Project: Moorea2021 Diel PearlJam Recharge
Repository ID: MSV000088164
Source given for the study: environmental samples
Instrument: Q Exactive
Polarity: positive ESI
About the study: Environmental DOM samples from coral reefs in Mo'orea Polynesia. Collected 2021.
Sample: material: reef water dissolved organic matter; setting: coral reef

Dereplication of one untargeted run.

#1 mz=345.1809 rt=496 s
107.0495 / 6 [C7H7O+] | 135.0805 / 100 [C9H11O+] | 173.0963 / 6 [C12H13O+ (C7H12N2O3 lost)] | 234.1127 / 50 [C13H16NO3+ (C6H9NO lost)]
Assignment: The ion is C19H25N2O4+. (p = 0.97)

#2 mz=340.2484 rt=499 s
81.0701 / 3 [C6H9+] | 93.0699 / 5 [C7H9+] | 95.0856 / 31 [C7H11+] | 107.0856 / 4 [C8H11+] | 109.1013 / 3 [C8H13+] | 113.0962 / 8 | 119.0855 / 5 [C9H11+] | 121.1013 / 16 [C9H13+] | 133.1013 / 4 [C10H13+] | 135.1169 / 17 [C10H15+] | 137.0963 / 3 [C9H13O+] | 137.1326 / 6 | 161.0962 / 8 | 163.1120 / 3 | 181.1224 / 10 | 209.1173 / 30 | 227.1796 / 8 | 229.1588 / 8 | 241.1952 / 5 | 245.1902 / 10 [C17H25O+ (C2H9NO3 lost)] | 259.2061 / 4 | 263.2007 / 4 | 269.1902 / 9 [C19H25O+ (H9NO3 lost)] | 277.2162 / 5 | 287.2007 / 62 [C19H27O2+ (2 H2O + NH3 lost)] | 305.2112 / 100 [C19H29O3+ (H2O + NH3 lost)] | 323.2217 / 9 [C19H31O4+ (NH3 lost)]
Assignment: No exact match. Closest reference: Oxandrolone, CC12COC(=O)CC1CCC1C2CCC2(C)C1CCC2(C)O ([M+NH4]+ 324.2533), shifted by +15.9949 (+O). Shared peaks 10, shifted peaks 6. Ion C19H34NO4+, neutral C19H30O4. The scaffold is a hypothesis.

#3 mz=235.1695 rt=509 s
81.0701 / 20 [C6H9+ (C9H14O2 lost)] | 93.0699 / 19 [C7H9+ (C8H14O2 lost)] | 95.0856 / 20 [C7H11+ (C8H12O2 lost)] | 105.0699 / 14 [C8H9+ (C7H14O2 lost)] | 107.0855 / 30 [C8H11+ (C7H12O2 lost)] | 109.0649 / 22 [C7H9O+ (C8H14O lost)] | 119.0855 / 27 [C9H11+ (C6H12O2 lost)] | 121.0650 / 13 [C8H9O+ (C7H14O lost)] | 121.1014 / 16 [C9H13+ (C6H10O2 lost)] | 131.0860 / 14 [C10H11+ (C5H12O2 lost)] | 133.1011 / 30 [C10H13+ (C5H10O2 lost)] | 135.0804 / 16 [C9H11O+ (C6H12O lost)] | 147.0803 / 13 [C10H11O+ (C5H12O lost)] | 147.1169 / 20 [C11H15+ (C4H8O2 lost)] | 153.0913 / 14 [C9H13O2+ (C6H10 lost)] | 157.1019 / 27 [C12H13+ (C3H10O2 lost)] | 159.1171 / 40 [C12H15+ (C3H8O2 lost)] | 161.0417 / 29 | 161.0963 / 12 [C11H13O+ (C4H10O lost)] | 161.1323 / 16 [C12H17+ (C3H6O2 lost)] | 165.1276 / 12 [C11H17O+ (C4H6O lost)] | 173.0812 / 13 | 173.1323 / 16 [C13H17+ (C2H6O2 lost)] | 175.0577 / 34 | 175.1118 / 38 [C12H15O+ (C3H8O lost)] | 175.1483 / 34 [C13H19+ (C2H4O2 lost)] | 177.0550 / 18 | 177.0907 / 12 [C11H13O2+ (C4H10 lost)] | 177.1278 / 18 [C12H17O+ (C3H6O lost)] | 189.1278 / 21 [C13H17O+ (C2H6O lost)] | 189.1639 / 16 [C14H21+ (CH2O2 lost)] | 199.1479 / 34 [C15H19+ (2 H2O lost)] | 217.1227 / 15 | 217.1586 / 47 [C15H21O+ (H2O lost)] | 218.1107 / 15 | 235.1690 / 100 [precursor]
Assignment: The ion is C15H23O2+. (p = 1.00)

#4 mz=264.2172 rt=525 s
75.0444 / 4 [C3H7O2+ (C10H23NO2 lost)] | 87.0805 / 4 [C5H11O+ (C8H19NO3 lost)] | 97.0649 / 24 [C6H9O+ (C7H21NO3 lost)] | 97.1012 / 5 [C7H13+ (C6H17NO4 lost)] | 99.0438 / 4 | 115.0755 / 100 [C6H11O2+ (C7H19NO2 lost)] | 115.1118 / 45 [C7H15O+ (C6H15NO3 lost)] | 117.0911 / 6 [C6H13O2+ (C7H17NO2 lost)] | 130.9488 / 3 | 133.0860 / 7 [C6H13O3+ (C7H17NO lost)] | 173.1535 / 19 [C10H21O2+ (C3H9NO2 lost)] | 187.0759 / 4 | 187.1121 / 17 | 193.1213 / 4 | 202.8824 / 3 | 211.1124 / 10 | 219.1023 / 5 | 228.2322 / 5 | 229.1227 / 11 | 246.2217 / 6 | 247.1319 / 19 | 247.1686 / 4 | 247.1906 / 33 [C13H27O4+ (NH3 lost)]
Assignment: C13H30NO4+; most likely C13H26O4 as [M+NH4]+. No structure assigned. (p = 0.96)

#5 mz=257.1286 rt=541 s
81.0703 / 4 [C6H9+ (C9H8N2O2 lost)] | 85.0650 / 4 [C5H9O+ (C10H8N2O lost)] | 93.0702 / 4 [C7H9+ (C8H8N2O2 lost)] | 95.0857 / 12 [C7H11+ (C8H6N2O2 lost)] | 99.0806 / 5 [C6H11O+ (C9H6N2O lost)] | 105.0701 / 4 [C8H9+ (C7H8N2O2 lost)] | 107.0859 / 4 [C8H11+ (C7H6N2O2 lost)] | 109.1013 / 17 [C8H13+ (C7H4N2O2 lost)] | 111.0807 / 4 [C7H11O+ (C8H6N2O lost)] | 119.0857 / 4 [C9H11+ (C6H6N2O2 lost)] | 121.1011 / 5 [C9H13+ (C6H4N2O2 lost)] | 123.1175 / 3 | 125.0961 / 3 [C8H13O+ (C7H4N2O lost)] | 137.0968 / 10 [C9H13O+ (C6H4N2O lost)] | 137.1329 / 3 | 147.1177 / 5 [C11H15+ (C4H2N2O2 lost)] | 161.1340 / 4 | 163.1494 / 3 | 165.0922 / 3 | 169.1222 / 13 | 172.0764 / 4 [C11H10NO+ (C4H7NO lost)] | 175.1478 / 3 | 187.0876 / 11 [C11H11N2O+ (C4H6O lost)] | 195.1156 / 3 | 197.1345 / 3 | 200.0716 / 6 [C12H10NO2+ (C3H7N lost)] | 207.1390 / 4 | 211.1487 / 5 | 215.0818 / 35 [C12H11N2O2+ (C3H6 lost)] | 215.1052 / 4 | 215.1439 / 4 | 239.1073 / 8 | 239.1453 / 7 | 239.2017 / 3 | 240.1682 / 3 | 257.1297 / 100 [precursor]
Assignment: The ion is C15H17N2O2+. (p = 1.00)

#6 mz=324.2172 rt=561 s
81.0701 / 14 [C6H9+] | 85.0649 / 11 [C5H9O+] | 95.0856 / 13 [C7H11+] | 97.0653 / 7 [C6H9O+] | 105.0336 / 100 [C7H5O+] | 107.0858 / 10 [C8H11+] | 109.1013 / 7 [C8H13+] | 113.0597 / 9 [C6H9O2+] | 115.1117 / 19 [C7H15O+] | 117.0911 / 16 [C6H13O2+] | 119.0857 / 7 [C9H11+] | 127.0752 / 15 [C7H11O2+ (C11H19NO2 lost)] | 131.0851 / 7 [C10H11+ (C8H19NO4 lost)] | 137.0961 / 7 [C9H13O+ (C9H17NO3 lost)] | 145.1009 / 10 [C11H13+ (C7H17NO4 lost)] | 149.0969 / 7 [C10H13O+ (C8H17NO3 lost)] | 155.1071 / 16 [C9H15O2+ (C9H15NO2 lost)] | 159.1175 / 8 [C12H15+ (C6H15NO4 lost)] | 161.0973 / 8 | 163.1116 / 13 [C11H15O+ (C7H15NO3 lost)] | 169.0867 / 7 [C9H13O3+ (C9H17NO lost)] | 171.1163 / 8 [C13H15+ (C5H15NO4 lost)] | 173.1541 / 35 [C10H21O2+ (C8H9NO2 lost)] | 187.1476 / 7 [C14H19+ (C4H11NO4 lost)] | 215.1063 / 8 | 233.1540 / 15 [C15H21O2+ (C3H9NO2 lost)] | 243.1742 / 16 [C17H23O+ (CH7NO3 lost)] | 247.1713 / 7 | 261.1849 / 25 [C17H25O2+ (CH5NO2 lost)] | 271.1689 / 9 [C18H23O2+ (2 H2O + NH3 lost)] | 271.2053 / 9 | 289.1489 / 9 | 289.1804 / 38 [C18H25O3+ (H2O + NH3 lost)] | 307.1569 / 9 | 307.1900 / 45 [C18H27O4+ (NH3 lost)] | 307.2475 / 25
Assignment: The ion is C18H30NO4+. (p = 0.98)

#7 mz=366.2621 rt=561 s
95.0858 / 3 | 99.0441 / 5 [C5H7O2+] | 103.0390 / 5 [C4H7O3+] | 103.0753 / 10 [C5H11O2+] | 109.1013 / 10 [C8H13+] | 119.0856 / 6 [C9H11+] | 121.1012 / 3 | 137.0959 / 7 [C9H13O+] | 181.1225 / 3 | 199.1329 / 100 [C11H19O3+ (C8H18NNaO lost)] | 213.1486 / 66 [C12H21O3+ (C7H16NNaO lost)] | 215.1640 / 4 | 243.1589 / 11 [C13H23O4+ (C6H14NNa lost)] | 275.1851 / 9 | 289.2030 / 4 | 302.2328 / 7 [C16H32NO4+ (C3H5Na lost)]
Assignment: The ion is C19H37NNaO4+. Another ion of the same compound would help confirm this. (p = 0.92)

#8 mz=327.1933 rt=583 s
95.0857 / 3 | 98.9843 / 100 | 103.0755 / 98 [C5H11O2+] | 113.0961 / 3 | 174.9923 / 18 | 215.0681 / 32 [C11H12NaO3+ (C8H16 lost)] | 250.9994 / 4 | 277.2166 / 5 | 327.1957 / 7 [precursor]
Assignment: The ion is C19H28NaO3+. Another ion of the same compound would help confirm this. (p = 0.98)
